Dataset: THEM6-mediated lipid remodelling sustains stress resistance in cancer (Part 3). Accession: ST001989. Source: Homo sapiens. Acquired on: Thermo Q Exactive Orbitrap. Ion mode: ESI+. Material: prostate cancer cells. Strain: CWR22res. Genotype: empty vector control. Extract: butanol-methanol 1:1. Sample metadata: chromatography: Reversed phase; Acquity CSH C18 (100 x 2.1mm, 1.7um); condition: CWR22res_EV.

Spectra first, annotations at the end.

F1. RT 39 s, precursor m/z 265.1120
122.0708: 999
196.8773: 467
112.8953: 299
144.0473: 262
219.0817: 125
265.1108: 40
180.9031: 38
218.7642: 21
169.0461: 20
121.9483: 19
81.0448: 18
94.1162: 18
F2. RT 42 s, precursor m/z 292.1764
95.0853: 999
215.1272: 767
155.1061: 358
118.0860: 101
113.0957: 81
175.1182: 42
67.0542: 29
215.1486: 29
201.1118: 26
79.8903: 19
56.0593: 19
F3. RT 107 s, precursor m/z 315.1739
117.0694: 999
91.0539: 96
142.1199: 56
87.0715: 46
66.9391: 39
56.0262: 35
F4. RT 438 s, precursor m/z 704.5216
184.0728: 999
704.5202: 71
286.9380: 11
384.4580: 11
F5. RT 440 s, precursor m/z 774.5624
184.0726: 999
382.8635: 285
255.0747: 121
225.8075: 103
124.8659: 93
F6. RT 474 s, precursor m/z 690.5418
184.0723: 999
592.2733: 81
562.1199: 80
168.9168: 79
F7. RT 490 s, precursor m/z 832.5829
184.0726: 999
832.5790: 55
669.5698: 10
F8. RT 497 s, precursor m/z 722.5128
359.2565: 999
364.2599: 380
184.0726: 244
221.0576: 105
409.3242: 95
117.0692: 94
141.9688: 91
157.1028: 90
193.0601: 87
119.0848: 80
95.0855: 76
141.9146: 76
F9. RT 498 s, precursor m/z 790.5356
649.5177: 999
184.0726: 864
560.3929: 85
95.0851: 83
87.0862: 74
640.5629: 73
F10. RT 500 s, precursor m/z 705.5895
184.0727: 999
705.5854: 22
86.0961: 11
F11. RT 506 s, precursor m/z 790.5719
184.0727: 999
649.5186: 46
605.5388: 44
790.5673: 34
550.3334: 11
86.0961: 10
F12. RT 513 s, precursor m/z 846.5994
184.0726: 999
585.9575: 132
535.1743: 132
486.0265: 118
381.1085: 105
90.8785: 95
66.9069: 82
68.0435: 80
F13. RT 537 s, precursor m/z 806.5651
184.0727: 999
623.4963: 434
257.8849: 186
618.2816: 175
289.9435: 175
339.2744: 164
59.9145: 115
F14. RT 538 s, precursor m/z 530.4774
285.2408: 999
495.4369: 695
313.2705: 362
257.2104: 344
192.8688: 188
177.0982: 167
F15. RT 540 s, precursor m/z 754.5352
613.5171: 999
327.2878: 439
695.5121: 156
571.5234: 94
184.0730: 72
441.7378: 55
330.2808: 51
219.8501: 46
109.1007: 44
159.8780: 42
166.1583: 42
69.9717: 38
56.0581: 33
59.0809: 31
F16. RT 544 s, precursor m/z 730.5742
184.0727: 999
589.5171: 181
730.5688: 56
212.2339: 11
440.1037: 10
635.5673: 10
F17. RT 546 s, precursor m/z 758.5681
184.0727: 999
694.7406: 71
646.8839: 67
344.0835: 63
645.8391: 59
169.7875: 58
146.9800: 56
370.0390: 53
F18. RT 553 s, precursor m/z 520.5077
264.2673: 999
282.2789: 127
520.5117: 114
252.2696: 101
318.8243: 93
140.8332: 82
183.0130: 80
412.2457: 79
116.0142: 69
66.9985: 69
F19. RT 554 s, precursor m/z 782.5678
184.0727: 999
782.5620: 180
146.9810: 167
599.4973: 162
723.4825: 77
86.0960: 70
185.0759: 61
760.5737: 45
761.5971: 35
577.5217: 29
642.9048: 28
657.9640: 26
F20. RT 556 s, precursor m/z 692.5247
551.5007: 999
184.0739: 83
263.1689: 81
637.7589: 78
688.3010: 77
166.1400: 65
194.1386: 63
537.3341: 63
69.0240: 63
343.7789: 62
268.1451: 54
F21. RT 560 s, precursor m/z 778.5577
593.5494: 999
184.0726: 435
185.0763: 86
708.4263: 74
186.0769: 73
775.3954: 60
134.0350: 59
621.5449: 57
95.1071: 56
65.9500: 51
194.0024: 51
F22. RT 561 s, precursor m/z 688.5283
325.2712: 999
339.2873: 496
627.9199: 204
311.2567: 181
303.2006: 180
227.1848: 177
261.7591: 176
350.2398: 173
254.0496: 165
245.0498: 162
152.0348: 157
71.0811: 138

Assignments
F1 (265.1120): Composition C12H17N4OS+; not identified further.
Peak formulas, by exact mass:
  m/z 265.1108 precursor
  m/z 219.0817 C11H13N3S+•
  m/z 144.0473 C6H10NOS+
  m/z 122.0708 C6H8N3+
F2 (292.1764): Ion C13H26NO6+, likely [M+NH4]+ of C13H22O6; structure open.
Peak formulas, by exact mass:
  m/z 215.1272 C11H19O4+ loss of C2H7NO2
  m/z 155.1061 C9H15O2+
  m/z 113.0957 C7H13O+
  m/z 95.0853 C7H11+
F3 (315.1739): The ion is best explained as C23H23O+.
Peak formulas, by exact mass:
  m/z 117.0694 C9H9+
  m/z 91.0539 C7H7+
F4 (704.5216): Ion C38H75NO8P+, likely [M+H]+ of C38H74NO8P; structure open.
Peak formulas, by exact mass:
  m/z 704.5202 precursor
  m/z 184.0728 C5H15NO4P+
F5 (774.5624): [M+H]+ of PC 34:2;O, C42H80NO9P.
Peak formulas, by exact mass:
  m/z 184.0726 C5H15NO4P+
F6 (690.5418): [M+H]+ of PC O-30:1, C38H76NO7P.
Peak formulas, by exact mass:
  m/z 184.0723 C5H15NO4P+
F7 (832.5829): Ion C48H83NO8P+, likely [M+H]+ of C48H82NO8P; structure open. Likely class: Glycerophospholipids.
Peak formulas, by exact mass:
  m/z 832.5790 precursor
  m/z 184.0726 C5H15NO4P+
F8 (722.5128): Composition C41H73NO7P+; not identified further.
Peak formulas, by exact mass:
  m/z 364.2599 C18H39NO4P+
  m/z 359.2565 C23H35O3+
  m/z 184.0726 C5H15NO4P+
  m/z 141.9688 C4HNO3P+
  m/z 119.0848 C9H11+
  m/z 117.0692 C9H9+
  m/z 95.0855 C7H11+
F9 (790.5356): Composition C45H77NO8P+; not identified further.
Peak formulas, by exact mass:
  m/z 649.5177 C43H69O4+
  m/z 640.5629 C42H74NO3+
  m/z 184.0726 C5H15NO4P+
  m/z 95.0851 C7H11+
F10 (705.5895): Composition C39H82N2O6P+; not identified further. Likely class: Sphingolipids.
Peak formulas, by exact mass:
  m/z 705.5854 precursor
  m/z 184.0727 C5H15NO4P+
F11 (790.5719): Level 3: PC O-38:7 | C46H80NO7P | [M+H]+.
Peak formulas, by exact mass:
  m/z 790.5673 precursor
  m/z 649.5186 C43H69O4+
  m/z 184.0727 C5H15NO4P+
F12 (846.5994): Ion formula probably C49H85NO8P+.
Peak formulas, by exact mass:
  m/z 381.1085 C18H22O7P+
  m/z 184.0726 C5H15NO4P+
F13 (806.5651): Composition C44H82NNaO8P+; not identified further. Likely class: Glycerophospholipids. Another ion of the same compound would help confirm this.
F14 (530.4774): Fragments are those of a diacylglycerol. Mass fits DG 28:0, C31H60O5, as [M+NH4]+.
Peak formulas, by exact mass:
  m/z 495.4369 C31H59O4+ loss of H2O + NH3
  m/z 285.2408 C17H33O3+
  m/z 257.2104 C15H29O3+
F15 (754.5352): Composition C42H77NO8P+; not identified further.
Peak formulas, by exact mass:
  m/z 613.5171 C40H69O4+
  m/z 327.2878 C20H39O3+
  m/z 184.0730 C5H15NO4P+
  m/z 166.1583 C11H20N+
  m/z 109.1007 C8H13+
F16 (730.5742): Composition C41H81NO7P+; not identified further.
Peak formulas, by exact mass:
  m/z 730.5688 precursor
  m/z 589.5171 C38H69O4+
  m/z 184.0727 C5H15NO4P+
F17 (758.5681): Ion C42H81NO8P+, likely [M+H]+ of C42H80NO8P; structure open. Likely class: Glycerophospholipids.
Peak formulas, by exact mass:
  m/z 184.0727 C5H15NO4P+
F18 (520.5077): ceramide; Cer 18:1;O2/16:0; C34H67NO3; [M+H-H2O]+. Double-bond positions are not determined.
Peak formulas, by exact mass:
  m/z 520.5117 precursor
  m/z 282.2789 C18H36NO+
  m/z 264.2673 C18H34N+
F19 (782.5678): Composition C42H82NNaO8P+; not identified further. Likely class: Glycerophospholipids.
Peak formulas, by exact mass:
  m/z 782.5620 precursor
  m/z 599.4973 C37H68NaO4+
  m/z 146.9810 C2H5NaO4P+
  m/z 86.0960 C5H12N+
F20 (692.5247): Formula only (level 4): ion C37H75NO8P+; adduct uncertain.
Peak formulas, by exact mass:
  m/z 551.5007 C35H67O4+
  m/z 194.1386 C8H20NO4+
F21 (778.5577): phosphatidylserine; PS 35:0; C41H80NO10P; [M+H]+.
Peak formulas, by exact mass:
  m/z 621.5449 C39H73O5+
  m/z 593.5494 C38H73O4+
F22 (688.5283): Composition C38H75NO7P+; not identified further.
Peak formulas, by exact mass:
  m/z 339.2873 C21H39O3+
  m/z 325.2712 C20H37O3+
  m/z 311.2567 C19H35O3+
